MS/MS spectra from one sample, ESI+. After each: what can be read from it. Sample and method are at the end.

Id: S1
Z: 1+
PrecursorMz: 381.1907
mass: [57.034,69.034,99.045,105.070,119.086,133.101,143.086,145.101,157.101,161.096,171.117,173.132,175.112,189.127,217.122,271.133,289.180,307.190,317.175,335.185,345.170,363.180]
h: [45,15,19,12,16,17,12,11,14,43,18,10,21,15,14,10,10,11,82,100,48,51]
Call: C20H29O7+; most likely C20H28O7 as [M+H]+. No structure assigned. Collision energy 27.5.
Peak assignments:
- m/z 363.180 C20H27O6+
- m/z 345.170 C20H25O5+
- m/z 335.185 C19H27O5+
- m/z 317.175 C19H25O4+
- m/z 307.190 C18H27O4+
- m/z 289.180 C18H25O3+
- m/z 271.133 C17H19O3+
- m/z 217.122 C14H17O2+
- m/z 189.127 C13H17O+
- m/z 175.112 C12H15O+
- m/z 173.132 C13H17+
- m/z 171.117 C13H15+
- m/z 161.096 C11H13O+
- m/z 157.101 C12H13+
- m/z 145.101 C11H13+
- m/z 143.086 C11H11+
- m/z 133.101 C10H13+
- m/z 119.086 C9H11+
- m/z 105.070 C8H9+
- m/z 99.045 C5H7O2+
- m/z 69.034 C4H5O+
- m/z 57.034 C3H5O+

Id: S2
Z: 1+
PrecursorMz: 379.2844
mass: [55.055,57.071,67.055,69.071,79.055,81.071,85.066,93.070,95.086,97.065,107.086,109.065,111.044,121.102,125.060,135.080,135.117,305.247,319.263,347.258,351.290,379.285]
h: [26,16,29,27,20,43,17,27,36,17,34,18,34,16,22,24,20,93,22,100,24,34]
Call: Ion formula C23H39O4+; adduct and structure open. Collision energy 27.5.
Peak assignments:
- m/z 379.285 C23H39O4+ precursor
- m/z 351.290 C22H39O3+
- m/z 347.258 C22H35O3+
- m/z 319.263 C21H35O2+
- m/z 305.247 C20H33O2+
- m/z 135.117 C10H15+
- m/z 135.080 C9H11O+
- m/z 125.060 C7H9O2+
- m/z 121.102 C9H13+
- m/z 111.044 C6H7O2+
- m/z 109.065 C7H9O+
- m/z 107.086 C8H11+
- m/z 97.065 C6H9O+
- m/z 95.086 C7H11+
- m/z 93.070 C7H9+
- m/z 85.066 C5H9O+
- m/z 81.071 C6H9+
- m/z 79.055 C6H7+
- m/z 69.071 C5H9+
- m/z 67.055 C5H7+
- m/z 57.071 C4H9+
- m/z 55.055 C4H7+

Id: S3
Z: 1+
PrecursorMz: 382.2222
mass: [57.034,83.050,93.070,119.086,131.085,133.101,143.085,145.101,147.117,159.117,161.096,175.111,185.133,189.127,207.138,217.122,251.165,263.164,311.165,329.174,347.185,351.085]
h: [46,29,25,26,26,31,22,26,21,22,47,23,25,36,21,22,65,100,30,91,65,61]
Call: C20H32NO6+; most likely C20H28O6 as [M+NH4]+. No structure assigned. Collision energy 27.5.
Candidates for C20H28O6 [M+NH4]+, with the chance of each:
- Terpentecin, CC1=CCCC2C1(C)C(=O)C(O)C(C)C2(C)CC(O)C1(C(=O)C=O)CO1, p=0.10
- CC12CCCC34COC(C)(CC(OC1=O)C23)C41CCC2(COC(O)C2)O1, p=0.04
- not listed, p=0.86
Peak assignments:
- m/z 347.185 C20H27O5+
- m/z 329.174 C20H25O4+
- m/z 311.165 C20H23O3+
- m/z 263.164 C16H23O3+
- m/z 251.165 C15H23O3+
- m/z 217.122 C14H17O2+
- m/z 207.138 C13H19O2+
- m/z 189.127 C13H17O+
- m/z 185.133 C14H17+
- m/z 175.111 C12H15O+
- m/z 161.096 C11H13O+
- m/z 159.117 C12H15+
- m/z 147.117 C11H15+
- m/z 145.101 C11H13+
- m/z 143.085 C11H11+
- m/z 133.101 C10H13+
- m/z 131.085 C10H11+
- m/z 119.086 C9H11+
- m/z 93.070 C7H9+
- m/z 83.050 C5H7O+
- m/z 57.034 C3H5O+

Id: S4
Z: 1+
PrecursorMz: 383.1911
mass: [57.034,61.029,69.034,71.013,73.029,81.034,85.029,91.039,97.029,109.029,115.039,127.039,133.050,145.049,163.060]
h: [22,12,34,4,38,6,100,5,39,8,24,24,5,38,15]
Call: C16H31O10+; most likely C16H30O10 as [M+H]+. No structure assigned. Collision energy 27.5.
Peak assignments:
- m/z 163.060 C6H11O5+
- m/z 145.049 C6H9O4+
- m/z 133.050 C5H9O4+
- m/z 127.039 C6H7O3+
- m/z 115.039 C5H7O3+
- m/z 109.029 C6H5O2+
- m/z 97.029 C5H5O2+
- m/z 91.039 C3H7O3+
- m/z 85.029 C4H5O2+
- m/z 81.034 C5H5O+
- m/z 73.029 C3H5O2+
- m/z 69.034 C4H5O+
- m/z 61.029 C2H5O2+
- m/z 57.034 C3H5O+

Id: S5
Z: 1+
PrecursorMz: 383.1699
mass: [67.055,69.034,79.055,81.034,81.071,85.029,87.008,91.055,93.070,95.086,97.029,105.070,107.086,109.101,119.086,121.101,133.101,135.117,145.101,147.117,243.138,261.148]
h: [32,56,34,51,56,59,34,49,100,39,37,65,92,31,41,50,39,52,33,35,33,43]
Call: C19H27O8+ fits the precursor and fragments; [M+H]+ of C19H26O8. Structure not assigned. Collision energy 27.5.
Peak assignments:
- m/z 261.148 C16H21O3+
- m/z 243.138 C16H19O2+
- m/z 147.117 C11H15+
- m/z 145.101 C11H13+
- m/z 135.117 C10H15+
- m/z 133.101 C10H13+
- m/z 121.101 C9H13+
- m/z 119.086 C9H11+
- m/z 109.101 C8H13+
- m/z 107.086 C8H11+
- m/z 105.070 C8H9+
- m/z 97.029 C5H5O2+
- m/z 95.086 C7H11+
- m/z 93.070 C7H9+
- m/z 91.055 C7H7+
- m/z 87.008 C3H3O3+
- m/z 85.029 C4H5O2+
- m/z 81.071 C6H9+
- m/z 81.034 C5H5O+
- m/z 79.055 C6H7+
- m/z 69.034 C4H5O+
- m/z 67.055 C5H7+

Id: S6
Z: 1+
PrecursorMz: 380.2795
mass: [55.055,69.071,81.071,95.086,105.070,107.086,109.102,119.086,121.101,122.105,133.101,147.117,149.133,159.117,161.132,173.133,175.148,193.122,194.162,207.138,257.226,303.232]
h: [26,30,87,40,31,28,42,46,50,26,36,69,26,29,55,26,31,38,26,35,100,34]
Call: Ion formula C22H38NO4+; adduct and structure open. Collision energy 27.5.
Peak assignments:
- m/z 303.232 C20H31O2+
- m/z 257.226 C19H29+
- m/z 207.138 C13H19O2+
- m/z 193.122 C12H17O2+
- m/z 175.148 C13H19+
- m/z 173.133 C13H17+
- m/z 161.132 C12H17+
- m/z 159.117 C12H15+
- m/z 149.133 C11H17+
- m/z 147.117 C11H15+
- m/z 133.101 C10H13+
- m/z 121.101 C9H13+
- m/z 119.086 C9H11+
- m/z 109.102 C8H13+
- m/z 107.086 C8H11+
- m/z 105.070 C8H9+
- m/z 95.086 C7H11+
- m/z 81.071 C6H9+
- m/z 69.071 C5H9+
- m/z 55.055 C4H7+

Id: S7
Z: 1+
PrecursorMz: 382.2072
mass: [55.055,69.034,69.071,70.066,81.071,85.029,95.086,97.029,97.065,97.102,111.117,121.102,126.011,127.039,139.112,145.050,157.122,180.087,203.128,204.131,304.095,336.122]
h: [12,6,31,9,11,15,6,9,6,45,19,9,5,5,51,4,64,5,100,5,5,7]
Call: C16H32NO9+; most likely C16H28O9 as [M+NH4]+. No structure assigned. Collision energy 27.5.
Peak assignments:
- m/z 203.128 C10H19O4+
- m/z 180.087 C6H14NO5+
- m/z 157.122 C9H17O2+
- m/z 145.050 C6H9O4+
- m/z 139.112 C9H15O+
- m/z 127.039 C6H7O3+
- m/z 121.102 C9H13+
- m/z 111.117 C8H15+
- m/z 97.102 C7H13+
- m/z 97.065 C6H9O+
- m/z 97.029 C5H5O2+
- m/z 95.086 C7H11+
- m/z 85.029 C4H5O2+
- m/z 81.071 C6H9+
- m/z 69.071 C5H9+
- m/z 69.034 C4H5O+
- m/z 55.055 C4H7+

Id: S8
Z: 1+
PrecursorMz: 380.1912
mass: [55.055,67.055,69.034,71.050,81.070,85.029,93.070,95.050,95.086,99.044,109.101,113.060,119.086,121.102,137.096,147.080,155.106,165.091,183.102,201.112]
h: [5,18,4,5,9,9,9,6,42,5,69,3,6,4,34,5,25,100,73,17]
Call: C16H30NO9+; most likely C16H26O9 as [M+NH4]+. No structure assigned. Collision energy 27.5.
Peak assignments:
- m/z 201.112 C10H17O4+
- m/z 183.102 C10H15O3+
- m/z 165.091 C10H13O2+
- m/z 155.106 C9H15O2+
- m/z 147.080 C10H11O+
- m/z 137.096 C9H13O+
- m/z 119.086 C9H11+
- m/z 109.101 C8H13+
- m/z 99.044 C5H7O2+
- m/z 95.086 C7H11+
- m/z 95.050 C6H7O+
- m/z 93.070 C7H9+
- m/z 85.029 C4H5O2+
- m/z 81.070 C6H9+
- m/z 71.050 C4H7O+
- m/z 67.055 C5H7+
- m/z 55.055 C4H7+

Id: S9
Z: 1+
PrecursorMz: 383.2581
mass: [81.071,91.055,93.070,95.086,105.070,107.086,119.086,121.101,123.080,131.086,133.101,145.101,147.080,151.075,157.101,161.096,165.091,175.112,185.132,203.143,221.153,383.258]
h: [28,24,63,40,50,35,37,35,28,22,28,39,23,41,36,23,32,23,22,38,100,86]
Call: C25H35O3+; most likely C25H34O3 as [M+H]+. No structure assigned. Collision energy 27.5.
Candidates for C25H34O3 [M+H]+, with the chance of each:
- 5,6-epoxy-3-hydroxy-5,6-dihydro-12'-apo-beta-caroten-12'-al, CC(C=O)=CC=CC=C(C)C=CC=C(C)C=CC12OC1(C)CC(O)CC2(C)C, p=0.25
- CC(C=O)=CC=CC=C(C)C=CC=C(C)C=C=C1C(C)(C)CC(O)CC1(C)O, p=0.04
- CC(C=CC=C(C)C=CC1=C(C)C(=O)C(O)CC1(C)C)=CC=CC=C(C)CO (in silico), p=0.03
- not listed, p=0.68
Peak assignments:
- m/z 383.258 C25H35O3+ precursor
- m/z 221.153 C14H21O2+
- m/z 203.143 C14H19O+
- m/z 185.132 C14H17+
- m/z 175.112 C12H15O+
- m/z 165.091 C10H13O2+
- m/z 161.096 C11H13O+
- m/z 157.101 C12H13+
- m/z 151.075 C9H11O2+
- m/z 147.080 C10H11O+
- m/z 145.101 C11H13+
- m/z 133.101 C10H13+
- m/z 131.086 C10H11+
- m/z 123.080 C8H11O+
- m/z 121.101 C9H13+
- m/z 119.086 C9H11+
- m/z 107.086 C8H11+
- m/z 105.070 C8H9+
- m/z 95.086 C7H11+
- m/z 93.070 C7H9+
- m/z 91.055 C7H7+
- m/z 81.071 C6H9+

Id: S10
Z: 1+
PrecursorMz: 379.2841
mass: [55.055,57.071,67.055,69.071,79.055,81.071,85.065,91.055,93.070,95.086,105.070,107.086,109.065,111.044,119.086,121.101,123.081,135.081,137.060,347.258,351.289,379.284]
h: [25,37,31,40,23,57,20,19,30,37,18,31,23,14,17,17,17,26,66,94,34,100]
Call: Ion formula C23H39O4+; adduct and structure open. Collision energy 27.5.
Peak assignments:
- m/z 379.284 C23H39O4+ precursor
- m/z 351.289 C22H39O3+
- m/z 347.258 C22H35O3+
- m/z 137.060 C8H9O2+
- m/z 135.081 C9H11O+
- m/z 123.081 C8H11O+
- m/z 121.101 C9H13+
- m/z 119.086 C9H11+
- m/z 111.044 C6H7O2+
- m/z 109.065 C7H9O+
- m/z 107.086 C8H11+
- m/z 105.070 C8H9+
- m/z 95.086 C7H11+
- m/z 93.070 C7H9+
- m/z 91.055 C7H7+
- m/z 85.065 C5H9O+
- m/z 81.071 C6H9+
- m/z 79.055 C6H7+
- m/z 69.071 C5H9+
- m/z 67.055 C5H7+
- m/z 57.071 C4H9+
- m/z 55.055 C4H7+

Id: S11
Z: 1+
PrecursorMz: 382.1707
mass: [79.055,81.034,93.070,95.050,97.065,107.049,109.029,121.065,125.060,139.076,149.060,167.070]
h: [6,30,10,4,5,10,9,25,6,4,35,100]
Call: C15H28NO10+; most likely C15H24O10 as [M+NH4]+. No structure assigned. Likely class: Prenol lipids. Collision energy 27.5.
Candidates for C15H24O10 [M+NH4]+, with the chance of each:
- Harpagide, CC1(O)CC(O)C2(O)C=COC(OC3OC(CO)C(O)C(O)C3O)C12, p=0.15
- CC1(O)C(O)CC2(O)C=COC(OC3OC(CO)C(O)C(O)C3O)C21, p=0.03
- not listed, p=0.82
Peak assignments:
- m/z 167.070 C9H11O3+
- m/z 149.060 C9H9O2+
- m/z 139.076 C8H11O2+
- m/z 125.060 C7H9O2+
- m/z 121.065 C8H9O+
- m/z 109.029 C6H5O2+
- m/z 107.049 C7H7O+
- m/z 97.065 C6H9O+
- m/z 93.070 C7H9+
- m/z 81.034 C5H5O+
- m/z 79.055 C6H7+

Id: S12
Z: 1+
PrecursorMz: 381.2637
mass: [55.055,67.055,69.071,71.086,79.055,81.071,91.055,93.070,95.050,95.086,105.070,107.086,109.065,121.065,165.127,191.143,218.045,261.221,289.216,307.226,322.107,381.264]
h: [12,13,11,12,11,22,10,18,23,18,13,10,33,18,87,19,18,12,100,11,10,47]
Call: C22H37O5+; most likely C22H36O5 as [M+H]+. No structure assigned. Collision energy 27.5.
Peak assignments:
- m/z 381.264 C22H37O5+ precursor
- m/z 307.226 C19H31O3+
- m/z 289.216 C19H29O2+
- m/z 261.221 C18H29O+
- m/z 191.143 C13H19O+
- m/z 165.127 C11H17O+
- m/z 121.065 C8H9O+
- m/z 109.065 C7H9O+
- m/z 107.086 C8H11+
- m/z 105.070 C8H9+
- m/z 95.086 C7H11+
- m/z 95.050 C6H7O+
- m/z 93.070 C7H9+
- m/z 91.055 C7H7+
- m/z 81.071 C6H9+
- m/z 79.055 C6H7+
- m/z 71.086 C5H11+
- m/z 69.071 C5H9+
- m/z 67.055 C5H7+
- m/z 55.055 C4H7+

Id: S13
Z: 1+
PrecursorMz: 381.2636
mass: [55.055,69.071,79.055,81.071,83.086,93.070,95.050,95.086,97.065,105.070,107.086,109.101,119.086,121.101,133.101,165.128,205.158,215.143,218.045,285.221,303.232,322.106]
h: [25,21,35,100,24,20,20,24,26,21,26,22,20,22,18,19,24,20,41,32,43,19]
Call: Ion formula C22H37O5+; adduct and structure open. Likely class: Prenol lipids. Collision energy 27.5.
Peak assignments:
- m/z 303.232 C20H31O2+
- m/z 285.221 C20H29O+
- m/z 205.158 C14H21O+
- m/z 165.128 C11H17O+
- m/z 133.101 C10H13+
- m/z 121.101 C9H13+
- m/z 119.086 C9H11+
- m/z 109.101 C8H13+
- m/z 107.086 C8H11+
- m/z 105.070 C8H9+
- m/z 97.065 C6H9O+
- m/z 95.086 C7H11+
- m/z 95.050 C6H7O+
- m/z 93.070 C7H9+
- m/z 83.086 C6H11+
- m/z 81.071 C6H9+
- m/z 79.055 C6H7+
- m/z 69.071 C5H9+
- m/z 55.055 C4H7+

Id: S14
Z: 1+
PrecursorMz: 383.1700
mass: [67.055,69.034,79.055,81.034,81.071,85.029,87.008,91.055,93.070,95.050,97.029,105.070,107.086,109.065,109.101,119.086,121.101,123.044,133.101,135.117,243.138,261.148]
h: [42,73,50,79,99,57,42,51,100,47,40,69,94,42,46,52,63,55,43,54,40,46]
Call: Ion formula C19H27O8+; adduct and structure open. Collision energy 27.5.
Peak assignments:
- m/z 261.148 C16H21O3+
- m/z 243.138 C16H19O2+
- m/z 135.117 C10H15+
- m/z 133.101 C10H13+
- m/z 123.044 C7H7O2+
- m/z 121.101 C9H13+
- m/z 119.086 C9H11+
- m/z 109.101 C8H13+
- m/z 109.065 C7H9O+
- m/z 107.086 C8H11+
- m/z 105.070 C8H9+
- m/z 97.029 C5H5O2+
- m/z 95.050 C6H7O+
- m/z 93.070 C7H9+
- m/z 91.055 C7H7+
- m/z 87.008 C3H3O3+
- m/z 85.029 C4H5O2+
- m/z 81.071 C6H9+
- m/z 81.034 C5H5O+
- m/z 79.055 C6H7+
- m/z 69.034 C4H5O+
- m/z 67.055 C5H7+

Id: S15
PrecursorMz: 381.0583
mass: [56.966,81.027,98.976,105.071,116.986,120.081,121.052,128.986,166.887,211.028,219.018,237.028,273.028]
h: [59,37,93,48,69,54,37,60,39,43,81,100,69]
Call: Unassigned. Collision energy 27.5.

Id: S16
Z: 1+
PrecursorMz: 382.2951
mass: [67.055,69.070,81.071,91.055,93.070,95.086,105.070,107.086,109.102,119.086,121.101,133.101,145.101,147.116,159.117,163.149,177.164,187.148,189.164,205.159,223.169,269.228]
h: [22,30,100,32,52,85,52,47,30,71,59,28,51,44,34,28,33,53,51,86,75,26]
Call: C22H40NO4+; most likely C22H36O4 as [M+NH4]+. No structure assigned. Collision energy 27.5.
Peak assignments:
- m/z 223.169 C14H23O2+
- m/z 205.159 C14H21O+
- m/z 189.164 C14H21+
- m/z 187.148 C14H19+
- m/z 177.164 C13H21+
- m/z 163.149 C12H19+
- m/z 159.117 C12H15+
- m/z 147.116 C11H15+
- m/z 145.101 C11H13+
- m/z 133.101 C10H13+
- m/z 121.101 C9H13+
- m/z 119.086 C9H11+
- m/z 109.102 C8H13+
- m/z 107.086 C8H11+
- m/z 105.070 C8H9+
- m/z 95.086 C7H11+
- m/z 93.070 C7H9+
- m/z 91.055 C7H7+
- m/z 81.071 C6H9+
- m/z 69.070 C5H9+
- m/z 67.055 C5H7+

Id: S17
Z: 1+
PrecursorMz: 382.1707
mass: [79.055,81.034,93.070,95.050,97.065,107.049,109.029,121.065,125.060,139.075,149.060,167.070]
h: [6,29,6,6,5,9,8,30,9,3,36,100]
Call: C15H28NO10+; most likely C15H24O10 as [M+NH4]+. No structure assigned. Collision energy 27.5.
Candidates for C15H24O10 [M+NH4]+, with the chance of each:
- Harpagide, CC1(O)CC(O)C2(O)C=COC(OC3OC(CO)C(O)C(O)C3O)C12, p=0.15
- CC1(O)C(O)CC2(O)C=COC(OC3OC(CO)C(O)C(O)C3O)C21, p=0.03
- not listed, p=0.82
Peak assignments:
- m/z 167.070 C9H11O3+
- m/z 149.060 C9H9O2+
- m/z 125.060 C7H9O2+
- m/z 121.065 C8H9O+
- m/z 109.029 C6H5O2+
- m/z 107.049 C7H7O+
- m/z 97.065 C6H9O+
- m/z 95.050 C6H7O+
- m/z 93.070 C7H9+
- m/z 81.034 C5H5O+
- m/z 79.055 C6H7+

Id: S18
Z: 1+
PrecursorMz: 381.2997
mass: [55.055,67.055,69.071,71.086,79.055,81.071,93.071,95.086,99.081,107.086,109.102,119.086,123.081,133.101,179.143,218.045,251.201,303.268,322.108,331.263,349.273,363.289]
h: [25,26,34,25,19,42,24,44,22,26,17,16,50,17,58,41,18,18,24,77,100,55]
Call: Ion formula C23H41O4+; adduct and structure open. Collision energy 27.5.
Peak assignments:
- m/z 363.289 C23H39O3+
- m/z 349.273 C22H37O3+
- m/z 331.263 C22H35O2+
- m/z 303.268 C21H35O+
- m/z 251.201 C16H27O2+
- m/z 179.143 C12H19O+
- m/z 133.101 C10H13+
- m/z 123.081 C8H11O+
- m/z 119.086 C9H11+
- m/z 109.102 C8H13+
- m/z 107.086 C8H11+
- m/z 99.081 C6H11O+
- m/z 95.086 C7H11+
- m/z 93.071 C7H9+
- m/z 81.071 C6H9+
- m/z 79.055 C6H7+
- m/z 71.086 C5H11+
- m/z 69.071 C5H9+
- m/z 67.055 C5H7+
- m/z 55.055 C4H7+

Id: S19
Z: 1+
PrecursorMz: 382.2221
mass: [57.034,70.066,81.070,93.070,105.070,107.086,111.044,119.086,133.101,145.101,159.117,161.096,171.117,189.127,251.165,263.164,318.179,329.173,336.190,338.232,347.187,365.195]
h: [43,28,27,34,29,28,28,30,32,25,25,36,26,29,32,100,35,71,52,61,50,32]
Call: Ion formula C20H32NO6+; adduct and structure open. Collision energy 27.5.
Peak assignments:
- m/z 365.195 C20H29O6+
- m/z 338.232 C19H32NO4+
- m/z 263.164 C16H23O3+
- m/z 251.165 C15H23O3+
- m/z 189.127 C13H17O+
- m/z 171.117 C13H15+
- m/z 161.096 C11H13O+
- m/z 159.117 C12H15+
- m/z 145.101 C11H13+
- m/z 133.101 C10H13+
- m/z 119.086 C9H11+
- m/z 111.044 C6H7O2+
- m/z 107.086 C8H11+
- m/z 105.070 C8H9+
- m/z 93.070 C7H9+
- m/z 81.070 C6H9+
- m/z 57.034 C3H5O+

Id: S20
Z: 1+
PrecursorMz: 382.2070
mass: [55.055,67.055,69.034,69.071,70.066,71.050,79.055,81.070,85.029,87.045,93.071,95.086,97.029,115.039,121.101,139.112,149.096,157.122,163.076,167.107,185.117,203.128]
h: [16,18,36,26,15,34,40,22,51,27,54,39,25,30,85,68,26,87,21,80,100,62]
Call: C16H32NO9+; most likely C16H28O9 as [M+NH4]+. No structure assigned. Collision energy 27.5.
Peak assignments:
- m/z 203.128 C10H19O4+
- m/z 185.117 C10H17O3+
- m/z 167.107 C10H15O2+
- m/z 163.076 C10H11O2+
- m/z 157.122 C9H17O2+
- m/z 149.096 C10H13O+
- m/z 139.112 C9H15O+
- m/z 121.101 C9H13+
- m/z 115.039 C5H7O3+
- m/z 97.029 C5H5O2+
- m/z 95.086 C7H11+
- m/z 93.071 C7H9+
- m/z 87.045 C4H7O2+
- m/z 85.029 C4H5O2+
- m/z 81.070 C6H9+
- m/z 79.055 C6H7+
- m/z 71.050 C4H7O+
- m/z 69.071 C5H9+
- m/z 69.034 C4H5O+
- m/z 67.055 C5H7+
- m/z 55.055 C4H7+

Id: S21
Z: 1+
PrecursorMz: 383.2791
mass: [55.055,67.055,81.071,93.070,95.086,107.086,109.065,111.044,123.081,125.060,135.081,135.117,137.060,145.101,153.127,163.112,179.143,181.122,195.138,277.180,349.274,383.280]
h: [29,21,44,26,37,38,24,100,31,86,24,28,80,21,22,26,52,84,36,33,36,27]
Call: C22H39O5+; most likely C22H38O5 as [M+H]+. No structure assigned. Collision energy 27.5.
Peak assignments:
- m/z 383.280 C22H39O5+ precursor
- m/z 195.138 C12H19O2+
- m/z 181.122 C11H17O2+
- m/z 179.143 C12H19O+
- m/z 163.112 C11H15O+
- m/z 153.127 C10H17O+
- m/z 145.101 C11H13+
- m/z 137.060 C8H9O2+
- m/z 135.117 C10H15+
- m/z 135.081 C9H11O+
- m/z 125.060 C7H9O2+
- m/z 123.081 C8H11O+
- m/z 111.044 C6H7O2+
- m/z 109.065 C7H9O+
- m/z 107.086 C8H11+
- m/z 95.086 C7H11+
- m/z 93.070 C7H9+
- m/z 81.071 C6H9+
- m/z 67.055 C5H7+
- m/z 55.055 C4H7+

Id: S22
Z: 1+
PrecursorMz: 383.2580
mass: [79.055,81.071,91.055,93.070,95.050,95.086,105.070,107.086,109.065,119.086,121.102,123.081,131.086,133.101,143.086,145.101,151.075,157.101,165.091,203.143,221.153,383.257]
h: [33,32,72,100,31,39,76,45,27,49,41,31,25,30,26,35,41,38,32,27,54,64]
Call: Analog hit: 5-[2-(furan-3-yl)ethyl]-8-hydroxy-5,6,8a-trimethyl-3,4,4a,6,7,8-hexahydronaphthalene-1-carboxylic acid | CC1CC(O)C2(C)C(C(=O)O)=CCCC2C1(C)CCc1ccoc1 | [M+H-H2O]+ | delta +68.0626 | +C5H8. Ion formula C25H35O3+. The link is tentative. Collision energy 27.5.
Peak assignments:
- m/z 383.257 C25H35O3+ precursor
- m/z 203.143 C14H19O+
- m/z 157.101 C12H13+
- m/z 145.101 C11H13+
- m/z 143.086 C11H11+
- m/z 133.101 C10H13+
- m/z 131.086 C10H11+
- m/z 123.081 C8H11O+
- m/z 121.102 C9H13+
- m/z 119.086 C9H11+
- m/z 109.065 C7H9O+
- m/z 107.086 C8H11+
- m/z 105.070 C8H9+
- m/z 95.086 C7H11+
- m/z 95.050 C6H7O+
- m/z 93.070 C7H9+
- m/z 91.055 C7H7+
- m/z 81.071 C6H9+
- m/z 79.055 C6H7+

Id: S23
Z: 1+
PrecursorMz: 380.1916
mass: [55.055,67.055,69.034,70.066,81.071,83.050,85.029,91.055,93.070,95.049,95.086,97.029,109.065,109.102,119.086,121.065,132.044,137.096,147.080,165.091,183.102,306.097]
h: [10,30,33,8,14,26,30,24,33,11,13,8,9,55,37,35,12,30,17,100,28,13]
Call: C16H30NO9+; most likely C16H26O9 as [M+NH4]+. No structure assigned. Likely class: Prenol lipids. Collision energy 27.5.
Peak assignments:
- m/z 183.102 C10H15O3+
- m/z 165.091 C10H13O2+
- m/z 147.080 C10H11O+
- m/z 137.096 C9H13O+
- m/z 121.065 C8H9O+
- m/z 119.086 C9H11+
- m/z 109.102 C8H13+
- m/z 109.065 C7H9O+
- m/z 97.029 C5H5O2+
- m/z 95.086 C7H11+
- m/z 95.049 C6H7O+
- m/z 93.070 C7H9+
- m/z 91.055 C7H7+
- m/z 85.029 C4H5O2+
- m/z 83.050 C5H7O+
- m/z 81.071 C6H9+
- m/z 69.034 C4H5O+
- m/z 67.055 C5H7+
- m/z 55.055 C4H7+

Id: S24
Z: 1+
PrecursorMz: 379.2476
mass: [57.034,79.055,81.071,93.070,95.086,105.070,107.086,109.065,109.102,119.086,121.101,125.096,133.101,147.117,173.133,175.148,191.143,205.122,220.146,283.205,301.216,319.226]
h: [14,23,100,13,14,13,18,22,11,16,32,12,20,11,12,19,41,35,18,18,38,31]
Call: Ion formula C22H35O5+; adduct and structure open. Collision energy 27.5.
Peak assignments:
- m/z 319.226 C20H31O3+
- m/z 301.216 C20H29O2+
- m/z 220.146 C14H20O2+•
- m/z 205.122 C13H17O2+
- m/z 191.143 C13H19O+
- m/z 175.148 C13H19+
- m/z 173.133 C13H17+
- m/z 147.117 C11H15+
- m/z 133.101 C10H13+
- m/z 125.096 C8H13O+
- m/z 121.101 C9H13+
- m/z 119.086 C9H11+
- m/z 109.102 C8H13+
- m/z 109.065 C7H9O+
- m/z 107.086 C8H11+
- m/z 105.070 C8H9+
- m/z 95.086 C7H11+
- m/z 93.070 C7H9+
- m/z 81.071 C6H9+
- m/z 79.055 C6H7+
- m/z 57.034 C3H5O+

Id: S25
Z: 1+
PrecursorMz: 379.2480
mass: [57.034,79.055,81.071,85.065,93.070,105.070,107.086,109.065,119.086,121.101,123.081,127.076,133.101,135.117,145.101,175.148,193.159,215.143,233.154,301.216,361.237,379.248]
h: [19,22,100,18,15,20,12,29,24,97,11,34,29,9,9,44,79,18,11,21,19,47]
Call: Ion formula C22H35O5+; adduct and structure open. Collision energy 27.5.
Peak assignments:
- m/z 379.248 C22H35O5+ precursor
- m/z 361.237 C22H33O4+
- m/z 301.216 C20H29O2+
- m/z 233.154 C15H21O2+
- m/z 215.143 C15H19O+
- m/z 193.159 C13H21O+
- m/z 175.148 C13H19+
- m/z 145.101 C11H13+
- m/z 135.117 C10H15+
- m/z 133.101 C10H13+
- m/z 127.076 C7H11O2+
- m/z 123.081 C8H11O+
- m/z 121.101 C9H13+
- m/z 119.086 C9H11+
- m/z 109.065 C7H9O+
- m/z 107.086 C8H11+
- m/z 105.070 C8H9+
- m/z 93.070 C7H9+
- m/z 85.065 C5H9O+
- m/z 81.071 C6H9+
- m/z 79.055 C6H7+
- m/z 57.034 C3H5O+

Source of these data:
Source given for the study: Leonurus japonicus
Instrument: Q Exactive
Study: Reference metabolome of Leonurus japonicus, several tissues, redundant spectra removed
